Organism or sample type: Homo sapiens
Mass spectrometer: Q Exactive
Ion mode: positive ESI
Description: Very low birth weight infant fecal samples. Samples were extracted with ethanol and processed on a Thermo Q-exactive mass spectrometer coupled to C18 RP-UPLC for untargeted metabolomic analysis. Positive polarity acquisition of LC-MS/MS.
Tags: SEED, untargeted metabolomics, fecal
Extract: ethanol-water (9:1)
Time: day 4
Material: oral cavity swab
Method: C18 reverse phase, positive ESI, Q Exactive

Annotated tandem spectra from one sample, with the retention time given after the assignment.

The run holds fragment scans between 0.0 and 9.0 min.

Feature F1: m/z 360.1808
++++ (>70%) | 163.0754 [C10H11O2+ (loss of C10H15NO3)]
+++ (30-70%) | 105.0336 [C7H5O+]
++ (10-30%) | 129.0181 [C5H5O4+]	149.0601 [C9H9O2+]
+ (<10%) | 106.0369	164.0788	185.0821 [C9H13O4+ (loss of C11H13NO)]	232.9277	238.7937	344.7578
Feature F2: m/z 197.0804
++++ (>70%) | 151.0390 [C8H7O3+ (loss of C2H6O)]
+++ (30-70%) | 179.0702 [C10H11O3+ (loss of H2O)]
++ (10-30%) | 73.0287 [C3H5O2+ (loss of C7H8O2)]	85.0285 [C4H5O2+ (loss of C6H8O2)]	123.0806	125.0600 [C7H9O2+ (loss of C3H4O2)]	140.0705	151.0753 [C9H11O2+ (loss of CH2O2)]	178.0503	179.1064
Feature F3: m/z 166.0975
++++ (>70%) | 124.0870 [C6H10N3+ (loss of C2H2O)]
+++ (30-70%) | 87.0441
++ (10-30%) | 166.0975 [C8H12N3O+ precursor]
+ (<10%) | 83.0605	88.0475	107.0603	125.0710 [C6H9N2O+ (loss of C2H3N)]	125.0822	125.0905	148.0867 [C8H10N3+ (loss of H2O)]
Feature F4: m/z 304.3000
++++ (>70%) | 304.2993 [C21H38N+ precursor]
+++ (30-70%) | 91.0543 [C7H7+]
++ (10-30%) | 212.2375 [C14H30N+ (loss of C7H8)]
+ (<10%) | 58.0655 [C3H8N+]	80.0496 [C5H6N+]	113.0598	263.8555	287.2391
Feature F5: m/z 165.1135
++++ (>70%) | 87.0441	124.0869 [C6H10N3+ (loss of C2H3N)]	148.0868 [C8H10N3+ (loss of NH3)]
+++ (30-70%) | 86.0601	107.0603 [C6H7N2+ (loss of C2H6N2)]	165.1135 [C8H13N4+ precursor]
++ (10-30%) | 83.0604 [C4H7N2+ (loss of C4H6N2)]	125.0821 [C5H9N4+ (loss of C3H4)]
+ (<10%) | 125.0710	149.0822 [C7H9N4+ (loss of CH4)]
Feature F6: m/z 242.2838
++++ (>70%) | 242.2841 [C16H36N+ precursor]
++ (10-30%) | 142.1590 [C9H20N+ (loss of C7H16)]
+ (<10%) | 57.0703 [C4H9+ (loss of C12H27N)]	71.0858 [C5H11+ (loss of C11H25N)]	87.0441	90.9766	100.1121 [C6H14N+ (loss of C10H22)]	107.9668	184.2059 [C12H26N+ (loss of C4H10)]	186.2216 [C12H28N+ (loss of C4H8)]

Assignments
F1 (360.1808): C20H26NO5+; most likely C20H22O5 as [M+NH4]+. No structure assigned. Likely class: Benzene and substituted derivatives. Confidence 0.95. Retention 8.4 min.
Ranked candidates for C20H22O5 [M+NH4]+: Di(propylene glycol) dibenzoate, CC(COCC(C)OC(=O)c1ccccc1)OC(=O)c1ccccc1, p=30%; 2-(2-benzoyloxypropoxy)propyl benzoate, CC(COC(=O)c1ccccc1)OCC(C)OC(=O)c1ccccc1, p=14%; 3-(3-benzoyloxypropoxy)propyl benzoate, O=C(OCCCOCCCOC(=O)c1ccccc1)c1ccccc1, p=8%; 2-(1-benzoyloxypropan-2-yloxy)propyl benzoate, CC(COC(=O)c1ccccc1)OC(C)COC(=O)c1ccccc1, p=7%; something else, p=41%
F2 (197.0804): C10H13O4+; most likely C10H12O4 as [M+H]+. No structure assigned. Confidence 0.93. Retention 8.1 min.
F3 (166.0975): C8H12N3O+; most likely C8H11N3O as [M+H]+. No structure assigned. Confidence 0.97. Retention 7.1 min.
Ranked candidates for C8H11N3O [M+H]+: N-(2,5-dimethylpyrimidin-4-yl)acetamide, CC(=O)Nc1nc(C)ncc1C (in silico), p=7%; N-(4,6-dimethylpyrimidin-2-yl)acetamide, CC(=O)Nc1nc(C)cc(C)n1, p=5%; something else, p=88%
F4 (304.3000): [M]+ of C21H38N: Benzododecinium, CCCCCCCCCCCC[N+](C)(C)Cc1ccccc1, or an isomer much like it. Likely class: Benzene and substituted derivatives. Confidence 0.97. Retention 7.2 min.
Ranked candidates for C21H38N [M]+: Benzododecinium, CCCCCCCCCCCC[N+](C)(C)Cc1ccccc1, p=97%; something else, p=3%
F5 (165.1135): Composition C8H13N4+; not identified further. Likely class: Diazines. Confidence 1.00. Retention 7.7 min.
F6 (242.2838): Composition C16H36N+; not identified further. Likely class: Organonitrogen compounds. Retention 7.7 min.
